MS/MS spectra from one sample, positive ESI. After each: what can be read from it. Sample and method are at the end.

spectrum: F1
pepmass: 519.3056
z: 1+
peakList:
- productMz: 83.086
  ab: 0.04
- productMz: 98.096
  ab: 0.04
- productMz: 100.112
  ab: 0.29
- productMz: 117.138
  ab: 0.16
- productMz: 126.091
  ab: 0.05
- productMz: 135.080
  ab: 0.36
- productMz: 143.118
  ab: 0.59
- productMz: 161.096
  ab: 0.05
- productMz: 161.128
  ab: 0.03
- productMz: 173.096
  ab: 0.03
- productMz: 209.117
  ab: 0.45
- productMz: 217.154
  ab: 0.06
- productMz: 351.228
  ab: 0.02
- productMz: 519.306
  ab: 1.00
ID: Ion C28H43N2O7+, likely [M+H]+ of C28H42N2O7; structure open. Confidence 0.98. Observed at 3.0 min.
Possible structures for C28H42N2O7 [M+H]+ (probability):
0.22 CC(C)(c1ccc(OCC(O)CO)cc1)c1ccc(OCC(O)COC(=O)NCCCCCCN)cc1 (in silico)
0.78 something else

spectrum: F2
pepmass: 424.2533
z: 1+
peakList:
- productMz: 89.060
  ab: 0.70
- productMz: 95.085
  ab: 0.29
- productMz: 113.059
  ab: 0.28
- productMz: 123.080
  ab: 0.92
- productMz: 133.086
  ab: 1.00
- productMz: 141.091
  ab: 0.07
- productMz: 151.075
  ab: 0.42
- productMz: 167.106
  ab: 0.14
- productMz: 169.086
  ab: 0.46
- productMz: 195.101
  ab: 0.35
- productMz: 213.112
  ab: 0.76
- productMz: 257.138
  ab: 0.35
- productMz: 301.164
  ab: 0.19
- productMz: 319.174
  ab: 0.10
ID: Peaks explained: 213.112 C11H17O4+, 169.086 C9H13O3+, 151.075 C9H11O2+, 133.086 C6H13O3+, 123.080 C8H11O+, 89.060 C4H9O2+. Ion C19H38NO9+, likely [M+NH4]+ of C19H34O9; structure open. Confidence 0.93. Observed at 3.0 min.

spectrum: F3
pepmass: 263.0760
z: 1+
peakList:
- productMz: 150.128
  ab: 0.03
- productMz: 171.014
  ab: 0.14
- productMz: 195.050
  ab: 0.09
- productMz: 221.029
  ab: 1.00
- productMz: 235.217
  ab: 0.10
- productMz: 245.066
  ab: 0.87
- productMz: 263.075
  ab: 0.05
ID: Peaks explained: 245.066 C10H13O7+, 221.029 C7H9O8+. Level 4: C10H14O8 | [M+H]+. Observed at 2.8 min.

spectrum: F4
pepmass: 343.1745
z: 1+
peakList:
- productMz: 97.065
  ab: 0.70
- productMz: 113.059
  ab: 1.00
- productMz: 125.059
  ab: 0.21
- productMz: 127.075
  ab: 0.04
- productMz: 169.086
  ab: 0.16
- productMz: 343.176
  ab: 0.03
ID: Peaks explained: 113.059 C6H9O2+, 97.065 C6H9O+. Precursor ion composition C17H27O7+; no structure assigned. Observed at 3.1 min.

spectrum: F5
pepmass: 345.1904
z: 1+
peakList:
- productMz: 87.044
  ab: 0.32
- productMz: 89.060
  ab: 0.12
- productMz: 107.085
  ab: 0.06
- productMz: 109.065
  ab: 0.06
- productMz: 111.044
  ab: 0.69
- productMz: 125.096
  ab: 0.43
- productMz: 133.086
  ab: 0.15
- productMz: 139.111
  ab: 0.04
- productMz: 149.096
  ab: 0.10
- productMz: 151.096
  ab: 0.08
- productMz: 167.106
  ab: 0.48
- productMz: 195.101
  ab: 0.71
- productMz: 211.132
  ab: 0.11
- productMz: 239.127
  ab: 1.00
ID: Assigned ions: 239.127 C13H19O4+, 195.101 C11H15O3+, 111.044 C6H7O2+. Composition C17H29O7+; not identified further. Confidence 0.97. Observed at 3.1 min.

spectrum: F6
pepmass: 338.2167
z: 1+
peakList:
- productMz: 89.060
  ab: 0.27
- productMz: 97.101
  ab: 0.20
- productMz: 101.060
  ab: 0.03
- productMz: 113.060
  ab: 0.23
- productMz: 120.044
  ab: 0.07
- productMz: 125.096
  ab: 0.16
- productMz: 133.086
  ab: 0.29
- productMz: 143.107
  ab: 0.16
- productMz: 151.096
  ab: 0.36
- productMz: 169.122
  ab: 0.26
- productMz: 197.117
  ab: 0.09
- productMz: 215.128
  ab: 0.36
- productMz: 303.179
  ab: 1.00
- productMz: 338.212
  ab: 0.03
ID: Fragment formulas: 303.179 C15H27O6+, 151.096 C6H15O4+, 133.086 C6H13O3+. Ion C15H32NO7+, likely [M+NH4]+ of C15H28O7; structure open. Confidence 0.96. Observed at 2.9 min.

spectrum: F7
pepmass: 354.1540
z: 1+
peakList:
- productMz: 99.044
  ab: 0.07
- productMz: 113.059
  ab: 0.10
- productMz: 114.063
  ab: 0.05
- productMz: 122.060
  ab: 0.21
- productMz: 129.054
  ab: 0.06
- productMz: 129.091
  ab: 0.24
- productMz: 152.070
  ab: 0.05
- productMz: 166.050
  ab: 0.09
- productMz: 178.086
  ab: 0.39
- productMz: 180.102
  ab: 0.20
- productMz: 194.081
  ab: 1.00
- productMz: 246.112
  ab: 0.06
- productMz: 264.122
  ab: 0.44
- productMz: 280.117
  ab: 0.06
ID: Main product ions: 264.122 C14H18NO4+, 194.081 C10H12NO3+, 180.102 C10H14NO2+, 178.086 C10H12NO2+, 129.091 C7H13O2+, 122.060 C7H8NO+. Ion C17H24NO7+, likely [M+H]+ of C17H23NO7; structure open. Confidence 0.81. Observed at 2.9 min.

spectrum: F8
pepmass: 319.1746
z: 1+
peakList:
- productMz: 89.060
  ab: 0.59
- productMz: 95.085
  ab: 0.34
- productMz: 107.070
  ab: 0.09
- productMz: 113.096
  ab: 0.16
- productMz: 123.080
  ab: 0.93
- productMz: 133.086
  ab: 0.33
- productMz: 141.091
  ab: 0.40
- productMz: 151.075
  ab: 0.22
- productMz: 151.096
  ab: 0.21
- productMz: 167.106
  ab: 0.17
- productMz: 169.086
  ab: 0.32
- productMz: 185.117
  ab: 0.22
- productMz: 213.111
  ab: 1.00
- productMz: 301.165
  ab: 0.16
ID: Fragment formulas: 213.111 C11H17O4+, 123.080 C8H11O+, 89.060 C4H9O2+. Composition C15H27O7+; not identified further. Confidence 0.99. Observed at 2.8 min.

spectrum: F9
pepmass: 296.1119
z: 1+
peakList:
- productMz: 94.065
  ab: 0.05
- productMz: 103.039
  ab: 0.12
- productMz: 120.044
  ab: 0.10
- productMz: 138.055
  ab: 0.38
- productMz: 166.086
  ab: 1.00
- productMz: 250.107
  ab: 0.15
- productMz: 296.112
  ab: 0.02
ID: Fragment formulas: 250.107 C13H16NO4+, 166.086 C9H12NO2+, 138.055 C7H8NO2+, 120.044 C7H6NO+, 103.039 C4H7O3+, 94.065 C6H8N+. Ion C14H18NO6+, likely [M+H]+ of C14H17NO6; structure open. Confidence 0.99. Observed at 2.8 min.

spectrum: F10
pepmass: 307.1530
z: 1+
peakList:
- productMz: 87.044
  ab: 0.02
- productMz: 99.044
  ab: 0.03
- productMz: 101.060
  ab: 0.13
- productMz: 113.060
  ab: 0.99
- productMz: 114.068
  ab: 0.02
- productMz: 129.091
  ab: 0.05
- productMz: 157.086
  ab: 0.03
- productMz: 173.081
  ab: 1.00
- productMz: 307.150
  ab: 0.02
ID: Fragments: 173.081 C8H13O4+, 113.060 C6H9O2+, 101.060 C5H9O2+. Tentative composition C17H23O5+. Confidence 0.89. Observed at 2.9 min.

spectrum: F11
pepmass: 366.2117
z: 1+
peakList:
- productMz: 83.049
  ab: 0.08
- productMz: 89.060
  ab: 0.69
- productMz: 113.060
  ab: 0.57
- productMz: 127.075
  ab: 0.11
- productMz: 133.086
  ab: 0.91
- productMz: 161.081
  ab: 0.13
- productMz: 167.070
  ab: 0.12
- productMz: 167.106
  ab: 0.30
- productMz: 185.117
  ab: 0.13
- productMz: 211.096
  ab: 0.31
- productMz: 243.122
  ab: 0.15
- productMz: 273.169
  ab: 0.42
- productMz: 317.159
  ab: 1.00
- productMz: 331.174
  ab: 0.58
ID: Peaks explained: 317.159 C15H25O7+, 133.086 C6H13O3+, 89.060 C4H9O2+. Ion C16H32NO8+, likely [M+NH4]+ of C16H28O8; structure open. Confidence 0.97. Observed at 2.8 min.

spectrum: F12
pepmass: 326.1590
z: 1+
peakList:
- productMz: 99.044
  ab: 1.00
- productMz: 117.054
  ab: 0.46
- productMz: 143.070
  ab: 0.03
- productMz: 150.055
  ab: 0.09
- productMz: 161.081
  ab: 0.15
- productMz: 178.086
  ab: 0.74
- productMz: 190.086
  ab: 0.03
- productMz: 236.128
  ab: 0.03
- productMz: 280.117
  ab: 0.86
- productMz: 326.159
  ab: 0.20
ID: Composition C16H24NO6+; not identified further. Class: Benzene and substituted derivatives. Confidence 0.99. Observed at 3.1 min.

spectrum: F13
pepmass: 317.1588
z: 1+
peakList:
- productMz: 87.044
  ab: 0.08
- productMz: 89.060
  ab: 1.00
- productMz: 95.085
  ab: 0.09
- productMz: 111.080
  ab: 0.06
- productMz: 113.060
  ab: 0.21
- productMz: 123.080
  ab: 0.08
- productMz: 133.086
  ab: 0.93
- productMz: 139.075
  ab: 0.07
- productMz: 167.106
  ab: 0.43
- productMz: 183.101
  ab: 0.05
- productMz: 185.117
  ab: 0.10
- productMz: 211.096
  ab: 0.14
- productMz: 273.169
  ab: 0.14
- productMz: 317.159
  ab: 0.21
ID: Peaks explained: 133.086 C6H13O3+, 89.060 C4H9O2+. Tentative composition C15H25O7+. Confidence 0.79. Observed at 2.6 min.

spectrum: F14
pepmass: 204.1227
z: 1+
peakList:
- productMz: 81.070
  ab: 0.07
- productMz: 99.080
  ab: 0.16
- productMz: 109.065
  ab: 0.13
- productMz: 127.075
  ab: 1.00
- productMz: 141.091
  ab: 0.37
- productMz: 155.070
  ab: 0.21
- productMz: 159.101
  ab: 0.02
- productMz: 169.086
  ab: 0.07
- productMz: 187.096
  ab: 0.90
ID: Fragment formulas: 187.096 C9H15O4+, 141.091 C8H13O2+, 127.075 C7H11O2+. Composition C9H18NO4+; not identified further. Confidence 1.00. Observed at 2.7 min.

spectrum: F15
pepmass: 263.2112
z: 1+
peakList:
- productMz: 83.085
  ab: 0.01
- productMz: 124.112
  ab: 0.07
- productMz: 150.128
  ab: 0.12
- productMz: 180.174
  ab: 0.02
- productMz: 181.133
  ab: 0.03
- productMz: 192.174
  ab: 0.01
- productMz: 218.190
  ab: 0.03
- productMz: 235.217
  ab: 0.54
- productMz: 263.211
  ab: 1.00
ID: Main product ions: 235.217 C15H27N2+, 181.133 C10H17N2O+, 150.128 C10H16N+, 124.112 C8H14N+. Composition C16H27N2O+; not identified further. Confidence 1.00. Observed at 3.1 min.

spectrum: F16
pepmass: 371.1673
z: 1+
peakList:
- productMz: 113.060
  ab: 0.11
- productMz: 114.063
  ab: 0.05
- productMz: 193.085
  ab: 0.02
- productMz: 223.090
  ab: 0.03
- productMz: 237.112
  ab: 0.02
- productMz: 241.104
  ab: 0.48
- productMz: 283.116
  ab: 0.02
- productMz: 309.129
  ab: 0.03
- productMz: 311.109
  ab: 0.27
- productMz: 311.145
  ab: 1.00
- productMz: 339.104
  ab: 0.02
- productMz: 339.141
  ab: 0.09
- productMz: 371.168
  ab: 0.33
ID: Assigned ions: 311.145 C14H24NaO6+, 311.109 C13H20NaO7+, 241.104 C10H18NaO5+, 113.060 C6H9O2+. Composition C16H28NaO8+; not identified further. Confidence 0.91. Observed at 2.7 min.

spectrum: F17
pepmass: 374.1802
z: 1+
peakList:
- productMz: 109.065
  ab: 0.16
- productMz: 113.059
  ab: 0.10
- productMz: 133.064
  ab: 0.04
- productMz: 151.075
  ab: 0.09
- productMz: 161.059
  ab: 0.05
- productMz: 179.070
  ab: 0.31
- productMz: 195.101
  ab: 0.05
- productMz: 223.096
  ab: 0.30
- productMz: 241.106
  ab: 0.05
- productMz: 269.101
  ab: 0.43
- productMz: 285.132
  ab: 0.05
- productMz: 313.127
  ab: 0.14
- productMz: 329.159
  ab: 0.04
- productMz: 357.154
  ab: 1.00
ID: Fragment formulas: 357.154 C17H25O8+, 269.101 C13H17O6+, 223.096 C12H15O4+, 179.070 C10H11O3+. Ion C17H28NO8+, likely [M+NH4]+ of C17H24O8; structure open. Confidence 0.97. Observed at 3.1 min.

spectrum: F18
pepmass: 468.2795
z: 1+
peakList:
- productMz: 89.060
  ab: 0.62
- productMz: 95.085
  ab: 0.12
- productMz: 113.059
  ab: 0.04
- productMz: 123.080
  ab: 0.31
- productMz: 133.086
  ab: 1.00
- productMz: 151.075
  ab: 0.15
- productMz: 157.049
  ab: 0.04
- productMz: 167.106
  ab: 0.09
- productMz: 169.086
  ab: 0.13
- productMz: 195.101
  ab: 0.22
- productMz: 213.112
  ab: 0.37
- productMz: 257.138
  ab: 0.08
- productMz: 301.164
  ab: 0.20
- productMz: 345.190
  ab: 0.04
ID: Peaks explained: 213.112 C11H17O4+, 133.086 C6H13O3+, 89.060 C4H9O2+. Ion C21H42NO10+, likely [M+NH4]+ of C21H38O10; structure open. Confidence 0.96. Observed at 3.0 min.

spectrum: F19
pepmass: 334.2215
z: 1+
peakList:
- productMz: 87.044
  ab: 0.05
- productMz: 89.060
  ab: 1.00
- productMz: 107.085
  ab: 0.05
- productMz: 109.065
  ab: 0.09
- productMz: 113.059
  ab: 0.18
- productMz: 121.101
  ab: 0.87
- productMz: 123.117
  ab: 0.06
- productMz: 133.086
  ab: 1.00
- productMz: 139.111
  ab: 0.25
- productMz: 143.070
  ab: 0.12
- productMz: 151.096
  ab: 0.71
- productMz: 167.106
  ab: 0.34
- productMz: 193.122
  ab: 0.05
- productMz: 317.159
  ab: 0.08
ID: Fragment formulas: 151.096 C6H15O4+, 133.086 C6H13O3+, 121.101 C9H13+, 89.060 C4H9O2+. Ion C16H32NO6+, likely [M+NH4]+ of C16H28O6; structure open. Confidence 0.93. Observed at 3.1 min.

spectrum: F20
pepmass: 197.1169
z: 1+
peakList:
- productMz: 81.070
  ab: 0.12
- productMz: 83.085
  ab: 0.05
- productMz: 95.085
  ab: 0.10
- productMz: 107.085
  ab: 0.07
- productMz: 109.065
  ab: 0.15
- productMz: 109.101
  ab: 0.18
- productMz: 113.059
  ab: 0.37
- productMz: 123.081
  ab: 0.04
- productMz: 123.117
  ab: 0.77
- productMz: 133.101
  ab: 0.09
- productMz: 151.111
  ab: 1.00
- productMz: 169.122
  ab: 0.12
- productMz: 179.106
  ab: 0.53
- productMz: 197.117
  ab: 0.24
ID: Peaks explained: 179.106 C11H15O2+, 151.111 C10H15O+, 123.117 C9H15+, 113.059 C6H9O2+, 109.101 C8H13+, 109.065 C7H9O+. Ion C11H17O3+, likely [M+H]+ of C11H16O3; structure open. Confidence 0.73. Observed at 2.7 min.

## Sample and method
Sample origin: Homo sapiens
Instrument: Q Exactive
Material: tooth powder
Method: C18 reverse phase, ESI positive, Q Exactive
Extract: methanol-water (1:1)
Clinical group: no disease reported
Title: phase2 1000 teeth
